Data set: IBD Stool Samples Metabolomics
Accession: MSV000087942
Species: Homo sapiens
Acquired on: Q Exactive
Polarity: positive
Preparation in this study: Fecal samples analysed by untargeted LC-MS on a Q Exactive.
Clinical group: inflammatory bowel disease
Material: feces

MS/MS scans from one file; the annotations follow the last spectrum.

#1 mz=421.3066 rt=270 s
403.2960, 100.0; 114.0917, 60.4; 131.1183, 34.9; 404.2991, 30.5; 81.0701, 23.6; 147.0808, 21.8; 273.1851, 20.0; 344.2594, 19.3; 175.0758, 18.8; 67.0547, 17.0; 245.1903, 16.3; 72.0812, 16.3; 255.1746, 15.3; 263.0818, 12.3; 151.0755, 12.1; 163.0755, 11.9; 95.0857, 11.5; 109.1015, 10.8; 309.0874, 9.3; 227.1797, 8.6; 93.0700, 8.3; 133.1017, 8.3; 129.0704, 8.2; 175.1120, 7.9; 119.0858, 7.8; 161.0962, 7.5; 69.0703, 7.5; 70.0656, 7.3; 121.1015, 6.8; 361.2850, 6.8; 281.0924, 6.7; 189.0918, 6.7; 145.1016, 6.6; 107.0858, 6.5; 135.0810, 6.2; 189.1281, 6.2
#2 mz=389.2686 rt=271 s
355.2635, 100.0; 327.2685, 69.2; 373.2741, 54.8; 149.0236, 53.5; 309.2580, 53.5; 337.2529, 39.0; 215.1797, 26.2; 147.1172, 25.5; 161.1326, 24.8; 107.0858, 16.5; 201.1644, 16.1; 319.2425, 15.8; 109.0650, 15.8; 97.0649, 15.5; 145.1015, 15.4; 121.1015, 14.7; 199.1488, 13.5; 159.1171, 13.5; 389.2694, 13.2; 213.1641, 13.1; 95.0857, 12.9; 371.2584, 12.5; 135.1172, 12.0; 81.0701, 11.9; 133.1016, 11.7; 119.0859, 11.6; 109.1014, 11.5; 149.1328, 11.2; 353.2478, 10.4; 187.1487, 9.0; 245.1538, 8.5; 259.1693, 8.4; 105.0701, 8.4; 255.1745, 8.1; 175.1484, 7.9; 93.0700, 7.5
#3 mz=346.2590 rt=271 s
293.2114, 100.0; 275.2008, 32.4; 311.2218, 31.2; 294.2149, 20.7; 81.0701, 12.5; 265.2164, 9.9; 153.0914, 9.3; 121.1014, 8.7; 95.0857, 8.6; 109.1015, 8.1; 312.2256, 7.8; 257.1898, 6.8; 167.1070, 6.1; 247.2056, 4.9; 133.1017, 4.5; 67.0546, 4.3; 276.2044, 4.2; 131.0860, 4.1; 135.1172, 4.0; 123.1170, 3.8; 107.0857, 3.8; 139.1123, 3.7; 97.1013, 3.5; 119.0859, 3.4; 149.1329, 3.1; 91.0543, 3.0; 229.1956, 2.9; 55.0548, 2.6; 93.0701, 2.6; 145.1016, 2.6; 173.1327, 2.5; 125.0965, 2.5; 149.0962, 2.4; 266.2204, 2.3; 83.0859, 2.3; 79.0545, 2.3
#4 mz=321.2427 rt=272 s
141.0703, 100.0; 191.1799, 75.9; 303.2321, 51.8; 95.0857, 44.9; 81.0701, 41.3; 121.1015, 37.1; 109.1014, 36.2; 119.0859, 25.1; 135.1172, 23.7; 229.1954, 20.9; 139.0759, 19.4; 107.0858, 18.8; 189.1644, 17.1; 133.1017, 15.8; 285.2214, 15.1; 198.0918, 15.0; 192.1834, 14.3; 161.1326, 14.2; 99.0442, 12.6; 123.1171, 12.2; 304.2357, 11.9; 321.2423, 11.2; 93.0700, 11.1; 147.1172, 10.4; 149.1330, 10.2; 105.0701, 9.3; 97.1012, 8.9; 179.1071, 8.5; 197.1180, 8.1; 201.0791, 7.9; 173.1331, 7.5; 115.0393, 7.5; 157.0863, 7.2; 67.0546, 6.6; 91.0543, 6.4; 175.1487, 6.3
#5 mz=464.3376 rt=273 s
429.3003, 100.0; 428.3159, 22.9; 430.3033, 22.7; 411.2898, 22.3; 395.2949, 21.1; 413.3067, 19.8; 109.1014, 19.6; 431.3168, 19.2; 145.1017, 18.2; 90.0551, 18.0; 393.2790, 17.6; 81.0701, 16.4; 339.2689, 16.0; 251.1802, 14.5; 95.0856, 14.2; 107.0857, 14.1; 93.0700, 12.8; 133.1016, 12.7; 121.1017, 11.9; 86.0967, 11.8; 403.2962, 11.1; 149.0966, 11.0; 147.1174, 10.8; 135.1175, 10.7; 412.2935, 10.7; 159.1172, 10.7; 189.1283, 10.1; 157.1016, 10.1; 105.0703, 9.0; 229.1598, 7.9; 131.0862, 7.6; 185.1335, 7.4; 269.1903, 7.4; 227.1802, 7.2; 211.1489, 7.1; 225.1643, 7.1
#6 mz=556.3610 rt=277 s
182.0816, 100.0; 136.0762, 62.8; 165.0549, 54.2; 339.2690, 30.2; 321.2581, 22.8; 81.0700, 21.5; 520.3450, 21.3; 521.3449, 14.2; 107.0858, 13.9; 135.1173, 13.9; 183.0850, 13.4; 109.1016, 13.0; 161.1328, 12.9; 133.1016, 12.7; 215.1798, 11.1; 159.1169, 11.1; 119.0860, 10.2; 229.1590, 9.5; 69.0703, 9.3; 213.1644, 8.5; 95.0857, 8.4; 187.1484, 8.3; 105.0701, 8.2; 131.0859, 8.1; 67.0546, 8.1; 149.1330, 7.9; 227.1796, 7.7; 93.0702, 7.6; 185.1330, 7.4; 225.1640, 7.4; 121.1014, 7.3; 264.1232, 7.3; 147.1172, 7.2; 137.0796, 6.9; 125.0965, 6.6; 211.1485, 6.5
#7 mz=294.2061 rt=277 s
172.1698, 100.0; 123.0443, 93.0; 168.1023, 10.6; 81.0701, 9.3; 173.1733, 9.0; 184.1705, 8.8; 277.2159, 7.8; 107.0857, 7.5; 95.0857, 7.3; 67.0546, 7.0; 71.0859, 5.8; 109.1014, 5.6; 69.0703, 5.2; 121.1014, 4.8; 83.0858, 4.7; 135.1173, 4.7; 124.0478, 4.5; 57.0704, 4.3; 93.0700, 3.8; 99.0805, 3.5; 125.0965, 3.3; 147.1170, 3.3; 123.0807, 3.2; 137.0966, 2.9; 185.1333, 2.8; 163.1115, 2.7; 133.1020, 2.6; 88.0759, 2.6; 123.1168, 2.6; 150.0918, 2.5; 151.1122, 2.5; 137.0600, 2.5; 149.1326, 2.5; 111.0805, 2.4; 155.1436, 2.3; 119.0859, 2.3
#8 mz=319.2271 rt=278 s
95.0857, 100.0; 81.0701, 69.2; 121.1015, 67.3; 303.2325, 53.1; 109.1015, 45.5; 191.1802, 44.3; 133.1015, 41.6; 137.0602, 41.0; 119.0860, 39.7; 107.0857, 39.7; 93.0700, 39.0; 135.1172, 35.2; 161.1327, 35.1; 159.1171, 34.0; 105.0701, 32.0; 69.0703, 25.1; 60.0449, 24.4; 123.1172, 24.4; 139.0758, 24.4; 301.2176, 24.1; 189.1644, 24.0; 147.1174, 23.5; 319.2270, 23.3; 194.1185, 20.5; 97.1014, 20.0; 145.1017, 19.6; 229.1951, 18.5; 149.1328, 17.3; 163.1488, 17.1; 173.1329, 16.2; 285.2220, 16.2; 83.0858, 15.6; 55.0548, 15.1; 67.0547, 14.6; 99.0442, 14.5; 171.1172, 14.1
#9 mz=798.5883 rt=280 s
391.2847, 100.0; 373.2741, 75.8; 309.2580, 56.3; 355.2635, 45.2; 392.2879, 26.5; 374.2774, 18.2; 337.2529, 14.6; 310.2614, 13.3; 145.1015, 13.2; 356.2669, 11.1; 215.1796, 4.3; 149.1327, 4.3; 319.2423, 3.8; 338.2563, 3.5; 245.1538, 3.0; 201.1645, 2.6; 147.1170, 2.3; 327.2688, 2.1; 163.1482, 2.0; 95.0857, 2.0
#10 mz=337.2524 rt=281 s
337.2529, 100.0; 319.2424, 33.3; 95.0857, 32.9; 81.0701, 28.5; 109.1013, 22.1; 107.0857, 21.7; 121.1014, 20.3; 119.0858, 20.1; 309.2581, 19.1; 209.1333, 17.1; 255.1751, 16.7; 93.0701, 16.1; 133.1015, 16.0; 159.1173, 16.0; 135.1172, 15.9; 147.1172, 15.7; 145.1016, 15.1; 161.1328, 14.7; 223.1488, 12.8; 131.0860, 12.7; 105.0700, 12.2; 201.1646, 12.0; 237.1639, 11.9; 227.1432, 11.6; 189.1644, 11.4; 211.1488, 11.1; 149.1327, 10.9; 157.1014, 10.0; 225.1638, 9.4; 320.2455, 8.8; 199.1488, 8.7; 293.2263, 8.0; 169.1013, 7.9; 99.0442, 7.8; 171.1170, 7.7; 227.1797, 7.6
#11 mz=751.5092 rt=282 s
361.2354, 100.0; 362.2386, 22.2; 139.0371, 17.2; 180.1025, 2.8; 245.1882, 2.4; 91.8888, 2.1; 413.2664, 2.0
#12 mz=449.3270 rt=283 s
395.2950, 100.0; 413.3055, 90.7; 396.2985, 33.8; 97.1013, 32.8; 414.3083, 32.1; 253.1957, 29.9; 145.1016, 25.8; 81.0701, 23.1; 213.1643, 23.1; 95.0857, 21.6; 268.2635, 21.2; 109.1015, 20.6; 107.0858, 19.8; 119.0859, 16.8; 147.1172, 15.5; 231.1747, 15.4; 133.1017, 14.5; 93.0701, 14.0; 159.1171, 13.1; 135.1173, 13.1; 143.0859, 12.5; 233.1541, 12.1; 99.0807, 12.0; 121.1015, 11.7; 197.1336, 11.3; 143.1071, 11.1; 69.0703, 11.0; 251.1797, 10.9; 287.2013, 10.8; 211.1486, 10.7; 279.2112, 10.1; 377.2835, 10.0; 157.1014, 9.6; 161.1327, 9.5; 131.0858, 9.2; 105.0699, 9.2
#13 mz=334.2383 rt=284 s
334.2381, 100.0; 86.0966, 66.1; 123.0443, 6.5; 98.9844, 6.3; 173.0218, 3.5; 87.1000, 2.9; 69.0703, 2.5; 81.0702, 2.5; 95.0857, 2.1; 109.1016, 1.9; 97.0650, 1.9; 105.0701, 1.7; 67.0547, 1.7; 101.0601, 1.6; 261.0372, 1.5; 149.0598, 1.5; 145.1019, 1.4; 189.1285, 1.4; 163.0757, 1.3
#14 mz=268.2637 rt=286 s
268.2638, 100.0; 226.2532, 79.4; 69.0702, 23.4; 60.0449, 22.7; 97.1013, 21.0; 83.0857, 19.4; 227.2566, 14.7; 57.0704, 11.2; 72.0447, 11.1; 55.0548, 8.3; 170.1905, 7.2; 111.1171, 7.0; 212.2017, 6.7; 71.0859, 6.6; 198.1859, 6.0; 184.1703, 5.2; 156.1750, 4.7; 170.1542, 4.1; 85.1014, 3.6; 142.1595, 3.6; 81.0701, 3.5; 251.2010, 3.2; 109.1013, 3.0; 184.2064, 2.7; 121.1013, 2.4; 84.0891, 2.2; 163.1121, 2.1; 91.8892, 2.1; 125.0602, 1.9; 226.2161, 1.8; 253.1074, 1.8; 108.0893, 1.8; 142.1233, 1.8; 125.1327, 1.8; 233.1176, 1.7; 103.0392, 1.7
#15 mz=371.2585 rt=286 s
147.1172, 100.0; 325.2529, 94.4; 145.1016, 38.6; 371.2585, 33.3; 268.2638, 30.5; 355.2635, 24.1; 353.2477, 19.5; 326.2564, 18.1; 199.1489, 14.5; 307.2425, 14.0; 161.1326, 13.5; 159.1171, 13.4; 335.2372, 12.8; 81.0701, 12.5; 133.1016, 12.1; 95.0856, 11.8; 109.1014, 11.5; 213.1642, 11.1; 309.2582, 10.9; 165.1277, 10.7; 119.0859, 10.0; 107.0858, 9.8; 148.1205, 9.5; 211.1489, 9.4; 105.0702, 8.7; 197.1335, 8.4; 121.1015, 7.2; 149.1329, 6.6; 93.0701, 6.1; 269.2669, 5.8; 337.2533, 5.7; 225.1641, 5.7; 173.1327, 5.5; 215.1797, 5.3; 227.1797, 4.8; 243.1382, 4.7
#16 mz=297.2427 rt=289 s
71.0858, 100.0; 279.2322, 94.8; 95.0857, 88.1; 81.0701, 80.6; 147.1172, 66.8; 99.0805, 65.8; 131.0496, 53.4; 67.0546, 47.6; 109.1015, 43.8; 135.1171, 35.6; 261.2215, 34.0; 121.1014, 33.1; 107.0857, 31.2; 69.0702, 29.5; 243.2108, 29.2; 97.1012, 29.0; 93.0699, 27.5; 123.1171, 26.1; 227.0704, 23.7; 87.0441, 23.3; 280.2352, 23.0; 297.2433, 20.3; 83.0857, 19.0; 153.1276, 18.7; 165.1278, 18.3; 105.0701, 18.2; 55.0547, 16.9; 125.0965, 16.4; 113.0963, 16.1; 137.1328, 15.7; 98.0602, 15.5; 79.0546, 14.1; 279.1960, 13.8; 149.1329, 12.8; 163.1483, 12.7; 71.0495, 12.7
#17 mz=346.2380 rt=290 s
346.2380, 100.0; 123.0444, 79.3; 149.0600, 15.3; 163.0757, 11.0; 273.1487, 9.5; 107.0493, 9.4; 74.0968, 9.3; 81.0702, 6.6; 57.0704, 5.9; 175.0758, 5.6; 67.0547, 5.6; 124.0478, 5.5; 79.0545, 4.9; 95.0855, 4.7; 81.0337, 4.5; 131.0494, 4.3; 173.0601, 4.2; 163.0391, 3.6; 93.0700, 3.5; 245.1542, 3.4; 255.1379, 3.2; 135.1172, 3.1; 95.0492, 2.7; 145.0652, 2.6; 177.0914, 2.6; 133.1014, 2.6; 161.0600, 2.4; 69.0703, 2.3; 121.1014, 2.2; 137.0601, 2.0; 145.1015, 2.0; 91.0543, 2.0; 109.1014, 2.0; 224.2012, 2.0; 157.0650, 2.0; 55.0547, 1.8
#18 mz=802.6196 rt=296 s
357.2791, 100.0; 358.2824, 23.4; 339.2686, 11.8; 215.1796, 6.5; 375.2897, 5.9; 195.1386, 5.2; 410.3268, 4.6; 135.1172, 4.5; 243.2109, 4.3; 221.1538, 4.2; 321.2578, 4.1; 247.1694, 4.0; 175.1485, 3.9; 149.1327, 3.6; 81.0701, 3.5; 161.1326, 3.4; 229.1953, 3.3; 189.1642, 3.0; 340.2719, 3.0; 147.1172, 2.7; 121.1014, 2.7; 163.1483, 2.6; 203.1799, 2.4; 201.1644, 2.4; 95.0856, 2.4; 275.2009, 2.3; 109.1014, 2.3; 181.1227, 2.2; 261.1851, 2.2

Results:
1 (421.3066): Ion C24H41N2O4+, likely [M+H]+ of C24H40N2O4; structure open.
Peak formulas, by exact mass: 403.2960 = C24H39N2O3+ (H2O lost); 361.2850 = C22H37N2O2+ (C2H4O2 lost); 344.2594 = C22H34NO2+ (C2H7NO2 lost); 273.1851 = C18H25O2+; 245.1903 = C17H25O+; 227.1797 = C17H23+; 189.1281 = C13H17O+; 189.0918 = C12H13O2+; 175.1120 = C12H15O+; 175.0758 = C11H11O2+; 163.0755 = C10H11O2+; 161.0962 = C11H13O+; 151.0755 = C9H11O2+; 147.0808 = C10H11O+; 145.1016 = C11H13+; 135.0810 = C9H11O+; 133.1017 = C10H13+; 131.1183 = C6H15N2O+; 129.0704 = C10H9+; 121.1015 = C9H13+; 119.0858 = C9H11+; 114.0917 = C6H12NO+; 109.1015 = C8H13+; 107.0858 = C8H11+; 95.0857 = C7H11+; 93.0700 = C7H9+; 81.0701 = C6H9+; 72.0812 = C4H10N+; 70.0656 = C4H8N+; 69.0703 = C5H9+; 67.0547 = C5H7+
2 (389.2686): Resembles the [M+H]+ spectrum of methyl (3alpha)-3-hydroxy-12-oxocholan-24-oate (COC(=O)CCC(C)C1CCC2C3CCC4CC(O)CCC4(C)C3CC(=O)C12C, m/z 405.2999); the precursor differs by -CH4. Likely C24H36O4, observed as [M+H]+. The formula is firmer than the structure.
Peak formulas, by exact mass: 389.2694 = C24H37O4+ precursor; 371.2584 = C24H35O3+ (H2O lost); 353.2478 = C24H33O2+ (2 H2O lost); 327.2685 = C23H35O+ (CH2O3 lost); 309.2580 = C23H33+ (CH4O4 lost); 259.1693 = C17H23O2+; 255.1745 = C18H23O+; 245.1538 = C16H21O2+; 215.1797 = C16H23+; 213.1641 = C16H21+; 201.1644 = C15H21+; 199.1488 = C15H19+; 187.1487 = C14H19+; 175.1484 = C13H19+; 161.1326 = C12H17+; 159.1171 = C12H15+; 149.1328 = C11H17+; 147.1172 = C11H15+; 145.1015 = C11H13+; 135.1172 = C10H15+; 133.1016 = C10H13+; 121.1015 = C9H13+; 119.0859 = C9H11+; 109.1014 = C8H13+; 107.0858 = C8H11+; 105.0701 = C8H9+; 95.0857 = C7H11+; 93.0700 = C7H9+; 81.0701 = C6H9+
3 (346.2590): Ion C18H36NO5+, likely [M+NH4]+ of C18H32O5; structure open.
Peak formulas, by exact mass: 311.2218 = C18H31O4+ (H2O + NH3 lost); 293.2114 = C18H29O3+ (2 H2O + NH3 lost); 275.2008 = C18H27O2+ (H9NO3 lost); 265.2164 = C17H29O2+ (CH7NO3 lost); 257.1898 = C18H25O+ (H11NO4 lost); 247.2056 = C17H27O+ (CH9NO4 lost); 167.1070 = C10H15O2+; 153.0914 = C9H13O2+; 135.1172 = C10H15+; 133.1017 = C10H13+; 131.0860 = C10H11+; 121.1014 = C9H13+; 109.1015 = C8H13+; 95.0857 = C7H11+; 81.0701 = C6H9+; 67.0546 = C5H7+
4 (321.2427): The ion is C20H33O3+.
Peak formulas, by exact mass: 321.2423 = C20H33O3+ precursor; 303.2321 = C20H31O2+ (H2O lost); 285.2214 = C20H29O+ (2 H2O lost); 229.1954 = C17H25+ (C3H8O3 lost); 197.1180 = C11H17O3+; 191.1799 = C14H23+; 189.1644 = C14H21+; 179.1071 = C11H15O2+; 175.1487 = C13H19+; 173.1331 = C13H17+; 161.1326 = C12H17+; 157.0863 = C8H13O3+; 149.1330 = C11H17+; 147.1172 = C11H15+; 141.0703 = C11H9+; 139.0759 = C8H11O2+; 135.1172 = C10H15+; 133.1017 = C10H13+; 123.1171 = C9H15+; 121.1015 = C9H13+; 119.0859 = C9H11+; 115.0393 = C5H7O3+; 109.1014 = C8H13+; 107.0858 = C8H11+; 105.0701 = C8H9+; 99.0442 = C5H7O2+; 97.1012 = C7H13+; 95.0857 = C7H11+; 93.0700 = C7H9+; 91.0543 = C7H7+; 81.0701 = C6H9+; 67.0546 = C5H7+
5 (464.3376): Best ion formula, uncertain: C27H46NO5+.
Peak formulas, by exact mass: 429.3003 = C27H41O4+ (H2O + NH3 lost); 428.3159 = C27H42NO3+ (2 H2O lost); 411.2898 = C27H39O3+ (2 H2O + NH3 lost); 393.2790 = C27H37O2+ (H9NO3 lost); 339.2689 = C24H35O+; 251.1802 = C19H23+; 229.1598 = C16H21O+; 227.1802 = C17H23+; 225.1643 = C17H21+; 211.1489 = C16H19+; 189.1283 = C13H17O+; 185.1335 = C14H17+; 159.1172 = C12H15+; 157.1016 = C12H13+; 149.0966 = C10H13O+; 147.1174 = C11H15+; 145.1017 = C11H13+; 135.1175 = C10H15+; 133.1016 = C10H13+; 131.0862 = C10H11+; 121.1017 = C9H13+; 109.1014 = C8H13+; 107.0857 = C8H11+; 105.0703 = C8H9+; 95.0856 = C7H11+; 93.0700 = C7H9+; 90.0551 = C3H8NO2+; 86.0967 = C5H12N+; 81.0701 = C6H9+
6 (556.3610): Tyr-DCA, CC(CCC(=O)NC(Cc1ccc(O)cc1)C(=O)O)C1CCC2C3CCC4CC(O)CCC4(C)C3CC(O)C12C or a close isomer (C33H49NO6, [M+H]+).
Candidates for C33H49NO6 [M+H]+, with the chance of each: Tyr-DCA, CC(CCC(=O)NC(Cc1ccc(O)cc1)C(=O)O)C1CCC2C3CCC4CC(O)CCC4(C)C3CC(O)C12C, p=43%; Tyr-CDCA, CC(CCC(=O)NC(Cc1ccc(O)cc1)C(=O)O)C1CCC2C3C(O)CC4CC(O)CCC4(C)C3CCC12C, p=8%; not listed, p=49%
Peak formulas, by exact mass: 520.3450 = C33H46NO4+ (2 H2O lost); 339.2690 = C24H35O+; 321.2581 = C24H33+; 264.1232 = C14H18NO4+; 229.1590 = C16H21O+; 227.1796 = C17H23+; 225.1640 = C17H21+; 215.1798 = C16H23+; 213.1644 = C16H21+; 211.1485 = C16H19+; 187.1484 = C14H19+; 185.1330 = C14H17+; 182.0816 = C9H12NO3+; 165.0549 = C9H9O3+; 161.1328 = C12H17+; 159.1169 = C12H15+; 149.1330 = C11H17+; 147.1172 = C11H15+; 136.0762 = C8H10NO+; 135.1173 = C10H15+; 133.1016 = C10H13+; 131.0859 = C10H11+; 125.0965 = C8H13O+; 121.1014 = C9H13+; 119.0860 = C9H11+; 109.1016 = C8H13+; 107.0858 = C8H11+; 105.0701 = C8H9+; 95.0857 = C7H11+; 93.0702 = C7H9+; 81.0700 = C6H9+; 69.0703 = C5H9+; 67.0546 = C5H7+
7 (294.2061): Ion C17H28NO3+, likely [M+H]+ of C17H27NO3; structure open.
Peak formulas, by exact mass: 184.1705 = C11H22NO+; 172.1698 = C10H22NO+; 168.1023 = C9H14NO2+; 135.1173 = C10H15+; 123.0443 = C7H7O2+; 121.1014 = C9H13+; 109.1014 = C8H13+; 107.0857 = C8H11+; 95.0857 = C7H11+; 83.0858 = C6H11+; 81.0701 = C6H9+; 71.0859 = C5H11+; 69.0703 = C5H9+; 67.0546 = C5H7+; 57.0704 = C4H9+
8 (319.2271): The ion is C20H31O3+.
Peak formulas, by exact mass: 319.2270 = C20H31O3+ precursor; 301.2176 = C20H29O2+ (H2O lost); 229.1951 = C17H25+ (C3H6O3 lost); 191.1802 = C14H23+; 189.1644 = C14H21+; 173.1329 = C13H17+; 171.1172 = C13H15+; 163.1488 = C12H19+; 161.1327 = C12H17+; 159.1171 = C12H15+; 149.1328 = C11H17+; 147.1174 = C11H15+; 145.1017 = C11H13+; 139.0758 = C8H11O2+; 137.0602 = C8H9O2+; 135.1172 = C10H15+; 133.1015 = C10H13+; 123.1172 = C9H15+; 121.1015 = C9H13+; 119.0860 = C9H11+; 109.1015 = C8H13+; 107.0857 = C8H11+; 105.0701 = C8H9+; 99.0442 = C5H7O2+; 97.1014 = C7H13+; 95.0857 = C7H11+; 93.0700 = C7H9+; 83.0858 = C6H11+; 81.0701 = C6H9+; 69.0703 = C5H9+; 67.0547 = C5H7+; 55.0548 = C4H7+
9 (798.5883): The ion is C48H80NO8+. This ion alone may not settle the call.
Peak formulas, by exact mass: 391.2847 = C24H39O4+; 373.2741 = C24H37O3+; 355.2635 = C24H35O2+; 337.2529 = C24H33O+; 309.2580 = C23H33+; 215.1796 = C16H23+; 149.1327 = C11H17+; 145.1015 = C11H13+
10 (337.2524): Best ion formula, uncertain: C24H33O+.
Peak formulas, by exact mass: 337.2529 = C24H33O+ precursor; 319.2424 = C24H31+ (H2O lost); 309.2581 = C23H33+ (CO lost); 293.2263 = C22H29+ (C2H4O lost); 255.1751 = C18H23O+ (C6H10 lost); 237.1639 = C18H21+; 227.1797 = C17H23+; 227.1432 = C16H19O+; 225.1638 = C17H21+; 223.1488 = C17H19+; 211.1488 = C16H19+; 209.1333 = C16H17+; 201.1646 = C15H21+; 199.1488 = C15H19+; 189.1644 = C14H21+; 171.1170 = C13H15+; 169.1013 = C13H13+; 161.1328 = C12H17+; 159.1173 = C12H15+; 157.1014 = C12H13+; 149.1327 = C11H17+; 147.1172 = C11H15+; 145.1016 = C11H13+; 135.1172 = C10H15+; 133.1015 = C10H13+; 131.0860 = C10H11+; 121.1014 = C9H13+; 119.0858 = C9H11+; 109.1013 = C8H13+; 107.0857 = C8H11+; 105.0700 = C8H9+; 95.0857 = C7H11+; 93.0701 = C7H9+; 81.0701 = C6H9+
11 (751.5092): Not annotated.
12 (449.3270): The ion is C27H45O5+.
Peak formulas, by exact mass: 413.3055 = C27H41O3+ (2 H2O lost); 395.2950 = C27H39O2+ (3 H2O lost); 377.2835 = C27H37O+ (H8O4 lost); 287.2013 = C19H27O2+; 233.1541 = C15H21O2+; 231.1747 = C16H23O+; 213.1643 = C16H21+; 211.1486 = C16H19+; 197.1336 = C15H17+; 161.1327 = C12H17+; 159.1171 = C12H15+; 157.1014 = C12H13+; 147.1172 = C11H15+; 145.1016 = C11H13+; 143.1071 = C8H15O2+; 143.0859 = C11H11+; 135.1173 = C10H15+; 133.1017 = C10H13+; 131.0858 = C10H11+; 121.1015 = C9H13+; 119.0859 = C9H11+; 109.1015 = C8H13+; 107.0858 = C8H11+; 105.0699 = C8H9+; 99.0807 = C6H11O+; 97.1013 = C7H13+; 95.0857 = C7H11+; 93.0701 = C7H9+; 81.0701 = C6H9+; 69.0703 = C5H9+
13 (334.2383): Ion C20H32NO3+, likely [M+H]+ of C20H31NO3; structure open.
Candidates for C20H31NO3 [M+H]+, with the chance of each: O=C(CCCCCCCCc1ccc(O)c(O)c1)N1CCCCC1 (in silico), p=22%; not listed, p=78%
Peak formulas, by exact mass: 334.2381 = C20H32NO3+ precursor; 123.0443 = C7H7O2+; 86.0966 = C5H12N+
14 (268.2637): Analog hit: N-(10-hydroxy-10-methylundecyl)acetamide | CC(=O)NCCCCCCCCCC(C)(C)O | [M+H-H2O]+ | delta +42.0470 | +C3H6. That gives C17H34NO+. The scaffold is a hypothesis.
Peak formulas, by exact mass: 268.2638 = C17H34NO+ precursor; 226.2532 = C15H32N+ (C2H2O lost); 226.2161 = C14H28NO+ (C3H6 lost); 212.2017 = C13H26NO+ (C4H8 lost); 198.1859 = C12H24NO+ (C5H10 lost); 184.2064 = C12H26N+ (C5H8O lost); 184.1703 = C11H22NO+ (C6H12 lost); 170.1905 = C11H24N+ (C6H10O lost); 170.1542 = C10H20NO+ (C7H14 lost); 156.1750 = C10H22N+; 142.1595 = C9H20N+; 142.1233 = C8H16NO+; 125.1327 = C9H17+; 111.1171 = C8H15+; 97.1013 = C7H13+; 85.1014 = C6H13+; 83.0857 = C6H11+; 72.0447 = C3H6NO+; 71.0859 = C5H11+; 69.0702 = C5H9+; 60.0449 = C2H6NO+; 57.0704 = C4H9+; 55.0548 = C4H7+
15 (371.2585): The ion is C24H35O3+.
Peak formulas, by exact mass: 371.2585 = C24H35O3+ precursor; 353.2477 = C24H33O2+ (H2O lost); 335.2372 = C24H31O+ (2 H2O lost); 325.2529 = C23H33O+ (CH2O2 lost); 309.2582 = C23H33+ (CH2O3 lost); 307.2425 = C23H31+ (CH2O2 + H2O lost); 243.1382 = C16H19O2+; 227.1797 = C17H23+; 225.1641 = C17H21+; 215.1797 = C16H23+; 213.1642 = C16H21+; 211.1489 = C16H19+; 199.1489 = C15H19+; 197.1335 = C15H17+; 173.1327 = C13H17+; 165.1277 = C11H17O+; 161.1326 = C12H17+; 159.1171 = C12H15+; 149.1329 = C11H17+; 147.1172 = C11H15+; 145.1016 = C11H13+; 133.1016 = C10H13+; 121.1015 = C9H13+; 119.0859 = C9H11+; 109.1014 = C8H13+; 107.0858 = C8H11+; 105.0702 = C8H9+; 95.0856 = C7H11+; 93.0701 = C7H9+; 81.0701 = C6H9+
16 (297.2427): The ion is C18H33O3+.
Peak formulas, by exact mass: 297.2433 = C18H33O3+ precursor; 279.2322 = C18H31O2+ (H2O lost); 261.2215 = C18H29O+ (2 H2O lost); 243.2108 = C18H27+ (3 H2O lost); 165.1278 = C11H17O+; 163.1483 = C12H19+; 153.1276 = C10H17O+; 149.1329 = C11H17+; 147.1172 = C11H15+; 137.1328 = C10H17+; 135.1171 = C10H15+; 125.0965 = C8H13O+; 123.1171 = C9H15+; 121.1014 = C9H13+; 113.0963 = C7H13O+; 109.1015 = C8H13+; 107.0857 = C8H11+; 105.0701 = C8H9+; 99.0805 = C6H11O+; 97.1012 = C7H13+; 95.0857 = C7H11+; 93.0699 = C7H9+; 87.0441 = C4H7O2+; 83.0857 = C6H11+; 81.0701 = C6H9+; 79.0546 = C6H7+; 71.0858 = C5H11+; 71.0495 = C4H7O+; 69.0702 = C5H9+; 67.0546 = C5H7+; 55.0547 = C4H7+
17 (346.2380): Ion C21H32NO3+, likely [M+H]+ of C21H31NO3; structure open. Class: Phenols.
Candidates for C21H31NO3 [M+H]+, with the chance of each: CC(C)CNC(=O)C=CC=CCCCCCCc1ccc(O)c(O)c1 (in silico), p=21%; not listed, p=79%
Peak formulas, by exact mass: 346.2380 = C21H32NO3+ precursor; 273.1487 = C17H21O3+ (C4H11N lost); 245.1542 = C16H21O2+; 175.0758 = C11H11O2+; 173.0601 = C11H9O2+; 163.0757 = C10H11O2+; 163.0391 = C9H7O3+; 149.0600 = C9H9O2+; 131.0494 = C9H7O+; 123.0444 = C7H7O2+; 107.0493 = C7H7O+; 95.0855 = C7H11+; 93.0700 = C7H9+; 81.0702 = C6H9+; 81.0337 = C5H5O+; 79.0545 = C6H7+; 74.0968 = C4H12N+; 67.0547 = C5H7+; 57.0704 = C4H9+
18 (802.6196): The ion is C48H84NO8+. This ion alone may not settle the call.
Peak formulas, by exact mass: 410.3268 = C24H44NO4+; 375.2897 = C24H39O3+; 357.2791 = C24H37O2+; 339.2686 = C24H35O+; 321.2578 = C24H33+; 243.2109 = C18H27+; 221.1538 = C14H21O2+; 215.1796 = C16H23+; 195.1386 = C12H19O2+; 135.1172 = C10H15+
